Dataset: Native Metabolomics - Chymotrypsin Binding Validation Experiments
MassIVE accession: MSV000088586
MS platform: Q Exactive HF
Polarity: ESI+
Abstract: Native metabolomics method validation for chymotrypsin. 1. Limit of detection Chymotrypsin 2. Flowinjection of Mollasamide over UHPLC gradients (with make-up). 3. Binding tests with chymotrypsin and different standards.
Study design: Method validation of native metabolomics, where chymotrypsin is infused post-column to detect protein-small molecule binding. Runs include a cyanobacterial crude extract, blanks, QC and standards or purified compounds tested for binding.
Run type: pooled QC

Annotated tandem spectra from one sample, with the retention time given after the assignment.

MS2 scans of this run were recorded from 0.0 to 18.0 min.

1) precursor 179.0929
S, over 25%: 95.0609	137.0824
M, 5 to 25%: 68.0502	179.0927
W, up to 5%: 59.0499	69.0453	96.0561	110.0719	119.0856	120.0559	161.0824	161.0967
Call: Composition C8H11N4O+; not identified further. Confidence 1.00. Eluted at 16.0 min.
Annotated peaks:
68.0502 C4H6N+ (loss of C4H5N3O)
95.0609 C5H7N2+ (loss of C3H4N2O)
120.0559 C6H6N3+ (loss of C2H5NO)
137.0824 C6H9N4+ (loss of C2H2O)
179.0927 C8H11N4O+ (precursor)

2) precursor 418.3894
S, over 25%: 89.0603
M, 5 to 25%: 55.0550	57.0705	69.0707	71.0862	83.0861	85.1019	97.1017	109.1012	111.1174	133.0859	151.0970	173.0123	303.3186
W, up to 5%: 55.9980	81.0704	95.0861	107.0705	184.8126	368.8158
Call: C24H52NO4+; most likely C24H48O4 as [M+NH4]+. No structure assigned. Class: Organooxygen compounds. Confidence 0.94. Eluted at 13.6 min.
Annotated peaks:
55.0550 C4H7+
57.0705 C4H9+
69.0707 C5H9+
71.0862 C5H11+
81.0704 C6H9+
83.0861 C6H11+
85.1019 C6H13+
95.0861 C7H11+
97.1017 C7H13+
107.0705 C4H11O3+
109.1012 C8H13+
111.1174 C8H15+
151.0970 C6H15O4+
Chance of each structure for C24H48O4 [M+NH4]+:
0.44 2-[2-[2-[(Z)-octadec-9-enoxy]ethoxy]ethoxy]ethanol, CCCCCCCCC=CCCCCCCCCOCCOCCOCCO
0.56 something else

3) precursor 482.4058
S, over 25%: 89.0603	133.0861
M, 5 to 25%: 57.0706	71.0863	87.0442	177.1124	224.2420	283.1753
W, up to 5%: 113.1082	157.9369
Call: C25H56NO7+; most likely C25H52O7 as [M+NH4]+. No structure assigned. Class: Organooxygen compounds. Confidence 0.95. Eluted at 12.3 min.
Annotated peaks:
57.0706 C4H9+
71.0863 C5H11+
87.0442 C4H7O2+
283.1753 C12H27O7+ (loss of C13H29N)
Chance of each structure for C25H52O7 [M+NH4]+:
0.30 CCCCCCCCCCCCCOCCOCCOCCOCCOCCOCCO
0.11 CC(C)CCCCCCCCCCOCCOCCOCCOCCOCCOCCO
0.59 something else

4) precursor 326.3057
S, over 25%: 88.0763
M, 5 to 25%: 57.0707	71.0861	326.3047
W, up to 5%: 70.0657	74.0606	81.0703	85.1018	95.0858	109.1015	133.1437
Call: Composition C20H40NO2+; not identified further. Confidence 1.00. Eluted at 13.0 min.
Annotated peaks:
57.0707 C4H9+
71.0861 C5H11+
85.1018 C6H13+
88.0763 C4H10NO+
326.3047 C20H40NO2+ (precursor)

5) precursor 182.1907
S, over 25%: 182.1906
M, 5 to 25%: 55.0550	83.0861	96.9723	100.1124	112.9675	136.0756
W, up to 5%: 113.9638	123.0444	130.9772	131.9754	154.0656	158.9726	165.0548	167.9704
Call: Composition C12H24N+; not identified further. Confidence 1.00. Eluted at 14.3 min.
Annotated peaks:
55.0550 C4H7+ (loss of C8H17N)
83.0861 C6H11+ (loss of C6H13N)
100.1124 C6H14N+ (loss of C6H10)
182.1906 C12H24N+ (precursor)

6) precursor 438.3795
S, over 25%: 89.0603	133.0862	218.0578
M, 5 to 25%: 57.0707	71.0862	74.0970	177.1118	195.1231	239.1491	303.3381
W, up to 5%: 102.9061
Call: C23H52NO6+; most likely C23H48O6 as [M+NH4]+. No structure assigned. Class: Organooxygen compounds. Confidence 0.93. Eluted at 12.3 min.
Annotated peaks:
57.0707 C4H9+
71.0862 C5H11+
195.1231 C8H19O5+
239.1491 C10H23O6+ (loss of C13H29N)
Chance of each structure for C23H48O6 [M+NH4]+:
0.19 2-[2-[2-[2-(2-tridecoxyethoxy)ethoxy]ethoxy]ethoxy]ethanol, CCCCCCCCCCCCCOCCOCCOCCOCCOCCO
0.13 CCCCCCCCCCCC(C)OCCOCCOCCOCCOCCO (in silico)
0.68 something else

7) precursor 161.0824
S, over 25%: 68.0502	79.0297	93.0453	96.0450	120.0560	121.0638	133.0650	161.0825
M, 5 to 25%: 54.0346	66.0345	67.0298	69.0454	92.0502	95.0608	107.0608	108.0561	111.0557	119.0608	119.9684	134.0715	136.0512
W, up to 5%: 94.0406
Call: Composition C8H9N4+; not identified further. Confidence 1.00. Eluted at 16.3 min.
Annotated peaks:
54.0346 C3H4N+ (loss of C5H5N3)
66.0345 C4H4N+ (loss of C4H5N3)
67.0298 C3H3N2+ (loss of C5H6N2)
68.0502 C4H6N+ (loss of C4H3N3)
69.0454 C3H5N2+ (loss of C5H4N2)
79.0297 C4H3N2+ (loss of C4H6N2)
92.0502 C6H6N+ (loss of C2H3N3)
93.0453 C5H5N2+ (loss of C3H4N2)
94.0406 C4H4N3+ (loss of C4H5N)
95.0608 C5H7N2+ (loss of C3H2N2)
107.0608 C6H7N2+ (loss of C2H2N2)
108.0561 C5H6N3+ (loss of C3H3N)
119.0608 C7H7N2+ (loss of CH2N2)
120.0560 C6H6N3+ (loss of C2H3N)
121.0638 C6H7N3+•
134.0715 C7H8N3+ (loss of HCN)
161.0825 C8H9N4+ (precursor)

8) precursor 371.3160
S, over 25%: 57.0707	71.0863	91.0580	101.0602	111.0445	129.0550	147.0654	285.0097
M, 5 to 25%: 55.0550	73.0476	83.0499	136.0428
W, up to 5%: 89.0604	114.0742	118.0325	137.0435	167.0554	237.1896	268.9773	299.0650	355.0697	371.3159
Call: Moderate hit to Di(2-ethylhexyl) adipate, CCCCC(CC)COC(=O)CCCCC(=O)OCC(CC)CCCC; C22H42O4 as [M+H]+. The formula is firmer than the structure. (Lipids and lipid-like molecules / Fatty Acyls). Eluted at 12.3 min.
Annotated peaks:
55.0550 C4H7+
57.0707 C4H9+
71.0863 C5H11+
83.0499 C5H7O+
101.0602 C5H9O2+
111.0445 C6H7O2+
129.0550 C6H9O3+
147.0654 C6H11O4+
371.3159 C22H43O4+ (precursor)

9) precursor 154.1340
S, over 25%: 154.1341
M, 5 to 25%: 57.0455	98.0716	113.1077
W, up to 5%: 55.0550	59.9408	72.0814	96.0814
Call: Composition C8H16N3+; not identified further. Confidence 1.00. Eluted at 16.8 min.
Annotated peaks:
55.0550 C4H7+ (loss of C4H9N3)
57.0455 C2H5N2+ (loss of C6H11N)
72.0814 C4H10N+ (loss of C4H6N2)
96.0814 C6H10N+ (loss of C2H6N2)
98.0716 C4H8N3+ (loss of C4H8)
113.1077 C6H13N2+ (loss of C2H3N)
154.1341 C8H16N3+ (precursor)

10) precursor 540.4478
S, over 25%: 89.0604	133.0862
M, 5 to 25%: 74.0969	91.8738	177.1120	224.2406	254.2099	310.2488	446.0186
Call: C28H62NO8+; most likely C28H58O8 as [M+NH4]+. No structure assigned. Class: Organooxygen compounds. Confidence 0.91. Eluted at 12.6 min.
Chance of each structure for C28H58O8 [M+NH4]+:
0.38 CCCCCCCCCCCCCCOCCOCCOCCOCCOCCOCCOCCO
0.08 CCCCCCCCCCCCC(C)OCCOCCOCCOCCOCCOCCOCCO (in silico)
0.54 something else

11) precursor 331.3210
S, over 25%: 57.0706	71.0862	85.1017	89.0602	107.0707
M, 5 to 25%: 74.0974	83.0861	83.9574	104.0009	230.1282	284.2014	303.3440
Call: C20H43O3+; most likely C20H42O3 as [M+H]+. No structure assigned. Class: Organooxygen compounds. Confidence 0.97. Eluted at 13.5 min.
Annotated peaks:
57.0706 C4H9+
71.0862 C5H11+
83.0861 C6H11+
85.1017 C6H13+
107.0707 C4H11O3+
Chance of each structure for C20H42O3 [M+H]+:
0.49 1-[2-(2-butoxyethoxy)ethoxy]dodecane, CCCCCCCCCCCCOCCOCCOCCCC
0.09 2-(2-hexadecoxyethoxy)ethanol, CCCCCCCCCCCCCCCCOCCOCCO
0.42 something else

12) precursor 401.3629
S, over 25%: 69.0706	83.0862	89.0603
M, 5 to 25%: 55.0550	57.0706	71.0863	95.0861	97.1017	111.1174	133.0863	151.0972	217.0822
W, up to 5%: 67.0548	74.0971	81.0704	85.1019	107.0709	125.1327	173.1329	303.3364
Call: C24H49O4+; most likely C24H48O4 as [M+H]+. No structure assigned. Class: Organooxygen compounds. Confidence 0.97. Eluted at 13.6 min.
Annotated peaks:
55.0550 C4H7+
57.0706 C4H9+
69.0706 C5H9+
71.0863 C5H11+
83.0862 C6H11+
95.0861 C7H11+
97.1017 C7H13+
107.0709 C4H11O3+
111.1174 C8H15+
151.0972 C6H15O4+
173.1329 C13H17+
Chance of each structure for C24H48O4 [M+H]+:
0.47 2-[2-[2-[(Z)-octadec-9-enoxy]ethoxy]ethoxy]ethanol, CCCCCCCCC=CCCCCCCCCOCCOCCOCCO
0.53 something else

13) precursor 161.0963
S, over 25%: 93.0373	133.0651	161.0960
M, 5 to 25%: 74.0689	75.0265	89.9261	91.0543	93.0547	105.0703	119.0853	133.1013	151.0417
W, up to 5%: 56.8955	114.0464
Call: Composition C11H13O+; not identified further. Confidence 1.00. Eluted at 17.4 min.
Annotated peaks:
91.0543 C7H7+ (loss of C4H6O)
105.0703 C8H9+ (loss of C3H4O)
119.0853 C9H11+ (loss of C2H2O)
133.0651 C9H9O+ (loss of C2H4)
133.1013 C10H13+ (loss of CO)
161.0960 C11H13O+ (precursor)

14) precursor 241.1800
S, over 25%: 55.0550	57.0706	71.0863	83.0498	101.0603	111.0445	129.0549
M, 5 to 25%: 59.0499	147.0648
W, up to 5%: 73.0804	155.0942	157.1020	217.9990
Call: Composition C14H25O3+; not identified further. Confidence 0.99. Eluted at 13.7 min.
Annotated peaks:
55.0550 C4H7+ (loss of C10H18O3)
57.0706 C4H9+ (loss of C10H16O3)
59.0499 C3H7O+ (loss of C11H18O2)
71.0863 C5H11+ (loss of C9H14O3)
83.0498 C5H7O+ (loss of C9H18O2)
101.0603 C5H9O2+ (loss of C9H16O)
111.0445 C6H7O2+ (loss of C8H18O)
129.0549 C6H9O3+ (loss of C8H16)

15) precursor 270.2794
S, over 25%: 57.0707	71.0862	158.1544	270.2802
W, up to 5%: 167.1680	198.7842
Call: C17H36NO+; most likely C17H35NO as [M+H]+. No structure assigned. Confidence 0.97. Eluted at 12.7 min.
Annotated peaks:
57.0707 C4H9+
71.0862 C5H11+ (loss of C12H25NO)
158.1544 C9H20NO+ (loss of C8H16)
270.2802 C17H36NO+ (precursor)
Chance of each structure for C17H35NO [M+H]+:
0.28 N,N-bis(2-ethylhexyl)formamide, CCCCC(CC)CN(C=O)CC(CC)CCCC
0.06 N,N-dioctylformamide, CCCCCCCCN(C=O)CCCCCCCC
0.04 N-octylnonanamide, CCCCCCCCNC(=O)CCCCCCCC
0.62 something else

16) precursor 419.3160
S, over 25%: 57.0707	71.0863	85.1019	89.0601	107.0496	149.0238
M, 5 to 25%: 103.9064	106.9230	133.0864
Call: Composition C26H43O4+; not identified further. Class: Benzene and substituted derivatives. Confidence 1.00. Eluted at 13.5 min.
Annotated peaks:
57.0707 C4H9+
71.0863 C5H11+
85.1019 C6H13+
107.0496 C7H7O+
149.0238 C8H5O3+
